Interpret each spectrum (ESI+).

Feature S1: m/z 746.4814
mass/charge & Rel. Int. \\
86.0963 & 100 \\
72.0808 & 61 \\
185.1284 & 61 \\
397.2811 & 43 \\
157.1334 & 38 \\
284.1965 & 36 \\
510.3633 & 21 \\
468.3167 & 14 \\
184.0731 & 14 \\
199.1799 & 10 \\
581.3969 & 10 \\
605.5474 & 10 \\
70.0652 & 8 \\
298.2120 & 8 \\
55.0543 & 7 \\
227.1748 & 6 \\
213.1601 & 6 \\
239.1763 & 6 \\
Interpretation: Ion C38H64N7O8+, likely [M+H]+ of C38H63N7O8; structure open. Likely class: Polypeptides. It comes off at 314 s.
Annotated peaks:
  55.0543 C4H7+
  70.0652 C4H8N+
  72.0808 C4H10N+
  86.0963 C5H12N+
  157.1334 C8H17N2O+
  184.0731 C9H12O4+•
  185.1284 C9H17N2O2+
  199.1799 C11H23N2O+
  213.1601 C11H21N2O2+
  227.1748 C12H23N2O2+
  239.1763 C13H23N2O2+
  284.1965 C14H26N3O3+
  298.2120 C15H28N3O3+
  468.3167 C23H42N5O5+

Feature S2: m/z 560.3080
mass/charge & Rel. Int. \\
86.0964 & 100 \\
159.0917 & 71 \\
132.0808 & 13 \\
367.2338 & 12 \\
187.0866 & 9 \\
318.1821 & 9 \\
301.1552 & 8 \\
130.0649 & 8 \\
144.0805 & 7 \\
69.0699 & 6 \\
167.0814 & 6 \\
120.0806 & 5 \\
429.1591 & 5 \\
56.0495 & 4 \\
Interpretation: Ion C28H42N5O7+, likely [M+H]+ of C28H41N5O7; structure open. Likely class: Polypeptides. It comes off at 309 s.
Annotated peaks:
  56.0495 C3H6N+
  69.0699 C5H9+
  86.0964 C5H12N+
  120.0806 C8H10N+
  130.0649 C9H8N+
  132.0808 C9H10N+
  144.0805 C10H10N+
  159.0917 C10H11N2+
  167.0814 C8H11N2O2+
  187.0866 C11H11N2O+
  301.1552 C17H21N2O3+
  318.1821 C17H24N3O3+
  367.2338 C18H31N4O4+ (loss of C10H11NO3)

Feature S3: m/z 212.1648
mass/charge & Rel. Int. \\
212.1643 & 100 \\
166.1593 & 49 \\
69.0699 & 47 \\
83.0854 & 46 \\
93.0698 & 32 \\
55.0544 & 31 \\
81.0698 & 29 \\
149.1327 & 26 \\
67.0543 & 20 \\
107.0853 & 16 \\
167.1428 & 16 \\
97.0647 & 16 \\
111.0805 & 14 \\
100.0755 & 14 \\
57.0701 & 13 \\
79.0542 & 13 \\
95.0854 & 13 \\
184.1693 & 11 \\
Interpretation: The ion is C12H22NO2+. It comes off at 309 s.
Annotated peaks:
  55.0544 C4H7+ (loss of C8H15NO2)
  57.0701 C4H9+ (loss of C8H13NO2)
  67.0543 C5H7+ (loss of C7H15NO2)
  69.0699 C5H9+ (loss of C7H13NO2)
  79.0542 C6H7+ (loss of C6H15NO2)
  81.0698 C6H9+ (loss of C6H13NO2)
  83.0854 C6H11+ (loss of C6H11NO2)
  93.0698 C7H9+ (loss of C5H13NO2)
  95.0854 C7H11+ (loss of C5H11NO2)
  97.0647 C6H9O+ (loss of C6H13NO)
  100.0755 C5H10NO+ (loss of C7H12O)
  107.0853 C8H11+ (loss of C4H11NO2)
  111.0805 C7H11O+ (loss of C5H11NO)
  149.1327 C11H17+ (loss of CH5NO2)
  166.1593 C11H20N+ (loss of CH2O2)
  167.1428 C11H19O+ (loss of CH3NO)
  184.1693 C11H22NO+ (loss of CO)
  212.1643 precursor

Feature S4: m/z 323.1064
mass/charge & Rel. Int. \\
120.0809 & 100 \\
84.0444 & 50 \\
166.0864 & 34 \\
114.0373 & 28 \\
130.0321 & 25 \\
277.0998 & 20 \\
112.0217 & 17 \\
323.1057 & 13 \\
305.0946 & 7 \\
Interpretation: Best formula C15H18N2O4S as [M+H]+; not identified further. It comes off at 310 s.
Annotated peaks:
  84.0444 C4H6NO+
  112.0217 C5H6NS+
  114.0373 C5H8NS+
  120.0809 C8H10N+
  130.0321 C5H8NOS+ (loss of C10H11NO3)
  166.0864 C9H12NO2+ (loss of C6H7NO2S)
  277.0998 C14H17N2O2S+ (loss of CH2O2)
  305.0946 C15H17N2O3S+ (loss of H2O)
  323.1057 precursor

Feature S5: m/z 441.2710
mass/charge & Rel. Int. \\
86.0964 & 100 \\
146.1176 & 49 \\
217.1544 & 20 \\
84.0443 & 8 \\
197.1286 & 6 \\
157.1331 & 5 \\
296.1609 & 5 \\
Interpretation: Ion C21H37N4O6+, likely [M+H]+ of C21H36N4O6; structure open. Likely class: Polypeptides. It comes off at 315 s.
Structure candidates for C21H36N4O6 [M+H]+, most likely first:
  CCC(C)C(NC(=O)C1CCC(=O)N1)C(=O)NC(C)C(=O)NC(CC(C)C)C(=O)OC (in silico) (13%)
  CCC(C)C(NC(=O)C1CCC(=O)N1)C(=O)NC(C)C(=O)NC(C(=O)OC)C(C)CC (in silico) (5%)
  something else (82%)
Annotated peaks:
  84.0443 C4H6NO+
  86.0964 C5H12N+
  146.1176 C7H16NO2+
  157.1331 C8H17N2O+
  197.1286 C10H17N2O2+
  217.1544 C10H21N2O3+
  296.1609 C14H22N3O4+ (loss of C7H15NO2)

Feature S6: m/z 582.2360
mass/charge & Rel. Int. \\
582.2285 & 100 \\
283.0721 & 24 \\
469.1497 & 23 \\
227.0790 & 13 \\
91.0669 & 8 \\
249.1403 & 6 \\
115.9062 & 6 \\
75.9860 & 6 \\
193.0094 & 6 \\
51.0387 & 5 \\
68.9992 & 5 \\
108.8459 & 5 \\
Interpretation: No annotation. It comes off at 308 s.

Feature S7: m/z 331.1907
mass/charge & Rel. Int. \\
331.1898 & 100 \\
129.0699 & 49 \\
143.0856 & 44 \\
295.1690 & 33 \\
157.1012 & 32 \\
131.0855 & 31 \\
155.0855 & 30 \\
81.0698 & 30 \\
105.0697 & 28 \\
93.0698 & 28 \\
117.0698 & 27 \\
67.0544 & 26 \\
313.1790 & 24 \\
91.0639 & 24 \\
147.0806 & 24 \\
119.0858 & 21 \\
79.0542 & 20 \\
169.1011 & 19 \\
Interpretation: The ion is C20H27O4+. It comes off at 308 s.
Annotated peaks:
  67.0544 C5H7+
  79.0542 C6H7+
  81.0698 C6H9+
  93.0698 C7H9+
  105.0697 C8H9+
  117.0698 C9H9+
  119.0858 C9H11+
  129.0699 C10H9+
  131.0855 C10H11+
  143.0856 C11H11+ (loss of C9H16O4)
  147.0806 C10H11O+ (loss of C10H16O3)
  155.0855 C12H11+ (loss of C8H16O4)
  157.1012 C12H13+ (loss of C8H14O4)
  169.1011 C13H13+ (loss of C7H14O4)
  295.1690 C20H23O2+ (loss of 2 H2O)
  313.1790 C20H25O3+ (loss of H2O)
  331.1898 precursor

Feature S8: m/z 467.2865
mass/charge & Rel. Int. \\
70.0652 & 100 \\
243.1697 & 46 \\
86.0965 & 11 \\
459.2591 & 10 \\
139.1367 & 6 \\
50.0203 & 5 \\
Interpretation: Ion C23H39N4O6+, likely [M+H]+ of C23H38N4O6; structure open. Likely class: Polypeptides. It comes off at 325 s.
Annotated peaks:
  70.0652 C4H8N+
  86.0965 C5H12N+
  243.1697 C12H23N2O3+

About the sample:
Sample origin: Homo sapiens
MS platform: Q Exactive
Sample: clinical group: cystic fibrosis; treatment: before Trikafta
Title: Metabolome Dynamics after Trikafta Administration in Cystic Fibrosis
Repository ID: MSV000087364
